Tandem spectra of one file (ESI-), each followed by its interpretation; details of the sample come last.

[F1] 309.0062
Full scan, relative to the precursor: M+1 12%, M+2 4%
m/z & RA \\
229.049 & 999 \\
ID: The ion is C13H9O7S-. Retention 217 s. Energy setting: 35.
Annotated peaks: 229.049: C13H9O4-

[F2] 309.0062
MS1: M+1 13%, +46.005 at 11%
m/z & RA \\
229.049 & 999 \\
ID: The ion is C13H9O7S-. Retention 249 s. Energy setting: 35.
Annotated peaks: 229.049: C13H9O4-

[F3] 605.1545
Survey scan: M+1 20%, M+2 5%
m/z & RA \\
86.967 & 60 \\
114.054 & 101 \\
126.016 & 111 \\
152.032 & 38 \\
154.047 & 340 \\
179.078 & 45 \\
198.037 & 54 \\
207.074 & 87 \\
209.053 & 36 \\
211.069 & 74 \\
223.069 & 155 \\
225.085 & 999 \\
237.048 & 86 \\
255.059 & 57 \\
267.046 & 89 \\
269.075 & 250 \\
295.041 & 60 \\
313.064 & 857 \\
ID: The ion is C20H30N4NaO16-. Another ion of the same compound would help confirm this. Retention 600 s. Energy setting: 35.
Annotated peaks: 114.054: C3H9NNaO2- | 179.078: C4H11N4O4- | 207.074: C5H11N4O5- | 211.069: C4H11N4O6-

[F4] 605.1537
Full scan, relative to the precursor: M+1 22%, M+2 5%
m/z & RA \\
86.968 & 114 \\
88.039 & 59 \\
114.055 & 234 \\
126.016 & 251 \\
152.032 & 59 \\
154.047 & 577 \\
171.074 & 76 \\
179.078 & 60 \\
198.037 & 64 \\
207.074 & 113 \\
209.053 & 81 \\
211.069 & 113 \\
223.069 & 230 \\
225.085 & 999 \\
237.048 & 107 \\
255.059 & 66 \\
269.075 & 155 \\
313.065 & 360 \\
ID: The ion is C20H30N4NaO16-. Another ion of the same compound would help confirm this. Retention 670 s. Energy setting: 40.
Annotated peaks: 179.078: C4H11N4O4- | 207.074: C5H11N4O5- | 209.053: C4H9N4O6- | 237.048: C5H9N4O7-

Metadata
Source: Mus musculus
MS platform: Thermo Q Exactive Orbitrap
Sample: genotype: wild type dam; material: maternal serum; treatment: 13C-glucose infusion of dam for 3 hours; health: normal pregnancy (euglycemic); time: embryonic day 15
Project: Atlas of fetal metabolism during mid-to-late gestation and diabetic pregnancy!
